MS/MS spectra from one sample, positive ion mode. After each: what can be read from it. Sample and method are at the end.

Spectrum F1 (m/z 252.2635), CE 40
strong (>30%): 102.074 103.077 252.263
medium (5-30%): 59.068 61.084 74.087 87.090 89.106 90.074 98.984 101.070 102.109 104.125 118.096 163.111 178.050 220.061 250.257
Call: No confident match or formula. Retention 8.7 min.

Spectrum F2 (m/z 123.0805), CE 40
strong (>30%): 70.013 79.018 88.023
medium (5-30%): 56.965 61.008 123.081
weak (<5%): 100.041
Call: The ion is C8H11O+. Possibly formed in the source. Estimated probability 1.00. Retention 8.8 min.
Peak formulas, by exact mass: 79.018: C5H3O+ loss of C3H8 | 123.081: precursor

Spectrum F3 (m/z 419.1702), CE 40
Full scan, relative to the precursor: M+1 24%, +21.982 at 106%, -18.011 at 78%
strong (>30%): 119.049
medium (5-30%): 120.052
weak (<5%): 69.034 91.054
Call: The ion is C22H27O8+. Likely class: Benzene and substituted derivatives. Estimated probability 0.96. Retention 8.8 min.
Structure candidates for C22H26O8 [M+H]+, most likely first: Cc1ccc(C(=O)OCC(O)C(O)C(O)C(O)COC(=O)c2ccc(C)cc2)cc1 (in silico), p=0.14 | none of these, p=0.86
Peak formulas, by exact mass: 119.049: C8H7O+

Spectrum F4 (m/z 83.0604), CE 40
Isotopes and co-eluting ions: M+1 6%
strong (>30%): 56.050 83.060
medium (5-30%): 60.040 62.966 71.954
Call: Likely formula C4H6N2 ([M+H]+, ion C4H7N2+). Estimated probability 0.91. Retention 8.9 min.
Structure candidates for C4H6N2 [M+H]+, most likely first: Fomepizole, Cc1cn[nH]c1, p=0.41 | 1-Methylimidazole, Cn1ccnc1, p=0.08 | 4-methylimidazole, Cc1cnc[nH]1, p=0.04 | none of these, p=0.47
Peak formulas, by exact mass: 56.050: C3H6N+ loss of HCN | 83.060: precursor

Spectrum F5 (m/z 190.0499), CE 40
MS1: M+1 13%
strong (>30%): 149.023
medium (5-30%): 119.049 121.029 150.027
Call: The ion is C10H8NO3+. Estimated probability 0.99. Retention 8.9 min.
Peak formulas, by exact mass: 119.049: C8H7O+ loss of C2HNO2 | 121.029: C7H5O2+ loss of C3H3NO | 149.023: C8H5O3+ loss of C2H3N

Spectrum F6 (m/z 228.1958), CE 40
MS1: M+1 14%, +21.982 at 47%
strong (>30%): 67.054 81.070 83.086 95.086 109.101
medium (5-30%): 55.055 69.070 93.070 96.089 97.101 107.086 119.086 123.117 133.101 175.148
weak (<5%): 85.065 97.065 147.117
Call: The ion is C13H26NO2+. Estimated probability 1.00. Retention 8.9 min.
Peak formulas, by exact mass: 55.055: C4H7+ | 67.054: C5H7+ | 69.070: C5H9+ | 81.070: C6H9+ | 83.086: C6H11+ | 85.065: C5H9O+ | 93.070: C7H9+ | 95.086: C7H11+ | 97.065: C6H9O+ | 97.101: C7H13+ | 107.086: C8H11+ | 109.101: C8H13+ | 119.086: C9H11+ | 123.117: C9H15+ | 133.101: C10H13+ loss of C3H13NO2 | 147.117: C11H15+ loss of C2H11NO2 | 175.148: C13H19+ loss of 2 H2O + NH3

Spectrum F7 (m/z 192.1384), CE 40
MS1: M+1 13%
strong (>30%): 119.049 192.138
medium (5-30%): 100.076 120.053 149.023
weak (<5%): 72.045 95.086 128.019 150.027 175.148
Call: The ion is C12H18NO+. Estimated probability 0.99. Retention 8.9 min.
Peak formulas, by exact mass: 72.045: C3H6NO+ | 95.086: C7H11+ loss of C5H7NO | 100.076: C5H10NO+ loss of C7H8 | 119.049: C8H7O+ loss of C4H11N | 192.138: precursor

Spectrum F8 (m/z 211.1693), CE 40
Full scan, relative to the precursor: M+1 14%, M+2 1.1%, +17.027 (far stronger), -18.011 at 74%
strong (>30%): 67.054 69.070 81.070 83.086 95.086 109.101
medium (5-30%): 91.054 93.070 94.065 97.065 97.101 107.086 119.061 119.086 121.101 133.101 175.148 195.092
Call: The ion is C13H23O2+. Estimated probability 1.00. Retention 9.0 min.
Peak formulas, by exact mass: 67.054: C5H7+ | 69.070: C5H9+ | 81.070: C6H9+ | 83.086: C6H11+ | 91.054: C7H7+ | 93.070: C7H9+ | 95.086: C7H11+ | 97.065: C6H9O+ | 97.101: C7H13+ | 107.086: C8H11+ | 109.101: C8H13+ | 121.101: C9H13+ loss of C4H10O2 | 133.101: C10H13+ loss of C3H10O2 | 175.148: C13H19+ loss of 2 H2O

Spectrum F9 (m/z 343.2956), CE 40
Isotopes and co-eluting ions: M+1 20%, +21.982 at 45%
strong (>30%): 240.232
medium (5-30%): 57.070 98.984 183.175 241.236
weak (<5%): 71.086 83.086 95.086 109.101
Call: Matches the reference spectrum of Lauramidopropyl betaine. Formula C19H38N2O3, ion [M+H]+, structure CCCCCCCCCCCC(=O)NCCC[N+](C)(C)CC(=O)[O-]. Branching and double-bond position are not determined by this spectrum. Belongs to Carboxylic acids and derivatives. Retention 9.0 min.
Peak formulas, by exact mass: 57.070: C4H9+ | 71.086: C5H11+ | 83.086: C6H11+ | 95.086: C7H11+ | 109.101: C8H13+ | 183.175: C12H23O+ | 240.232: C15H30NO+

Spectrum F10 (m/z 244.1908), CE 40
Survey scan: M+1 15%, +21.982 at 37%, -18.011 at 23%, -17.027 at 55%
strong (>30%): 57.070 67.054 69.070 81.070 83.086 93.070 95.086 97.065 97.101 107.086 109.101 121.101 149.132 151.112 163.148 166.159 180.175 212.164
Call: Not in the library, but it fragments like Brassylic acid (O=C(O)CCCCCCCCCCCC(=O)O) offset by -0.9840 = +HN -O. Likely C13H25NO3, observed as [M+H]+. The formula is firmer than the structure. Retention 9.0 min.
Peak formulas, by exact mass: 57.070: C4H9+ | 67.054: C5H7+ | 69.070: C5H9+ | 81.070: C6H9+ | 83.086: C6H11+ | 93.070: C7H9+ | 95.086: C7H11+ | 97.065: C6H9O+ | 97.101: C7H13+ | 107.086: C8H11+ | 109.101: C8H13+ | 121.101: C9H13+ | 149.132: C11H17+ loss of C2H9NO3 | 163.148: C12H19+ loss of CH7NO3 | 180.175: C12H22N+ loss of CH2O2 + H2O

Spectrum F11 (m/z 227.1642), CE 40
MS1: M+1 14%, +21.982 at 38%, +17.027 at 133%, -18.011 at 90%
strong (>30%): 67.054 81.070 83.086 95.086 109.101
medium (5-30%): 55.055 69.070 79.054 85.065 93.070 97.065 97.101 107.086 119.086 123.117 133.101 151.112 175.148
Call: The ion is C13H23O3+. Estimated probability 1.00. Retention 9.1 min.
Peak formulas, by exact mass: 55.055: C4H7+ | 67.054: C5H7+ | 69.070: C5H9+ | 79.054: C6H7+ | 81.070: C6H9+ | 83.086: C6H11+ | 85.065: C5H9O+ | 93.070: C7H9+ | 95.086: C7H11+ | 97.065: C6H9O+ | 97.101: C7H13+ | 107.086: C8H11+ | 109.101: C8H13+ | 119.086: C9H11+ | 123.117: C9H15+ | 133.101: C10H13+ loss of C3H10O3 | 151.112: C10H15O+ loss of C3H8O2

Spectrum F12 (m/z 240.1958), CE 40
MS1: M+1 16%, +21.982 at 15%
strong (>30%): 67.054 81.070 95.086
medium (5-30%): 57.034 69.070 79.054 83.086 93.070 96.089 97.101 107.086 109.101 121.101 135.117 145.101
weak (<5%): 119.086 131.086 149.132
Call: The ion is C14H26NO2+. Estimated probability 0.99. Retention 9.2 min.
Peak formulas, by exact mass: 57.034: C3H5O+ | 67.054: C5H7+ | 69.070: C5H9+ | 79.054: C6H7+ | 81.070: C6H9+ | 83.086: C6H11+ | 93.070: C7H9+ | 95.086: C7H11+ | 97.101: C7H13+ | 107.086: C8H11+ | 109.101: C8H13+ | 119.086: C9H11+ | 121.101: C9H13+ | 131.086: C10H11+ | 135.117: C10H15+ | 145.101: C11H13+ loss of C3H13NO2 | 149.132: C11H17+ loss of C3H9NO2

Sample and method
Source: Caenorhabditis elegans
Run details: treatment: heat shock; extract: Unfractionated; method: positive mode
Data set: Heatshock response of C. elegans using IROA (II)
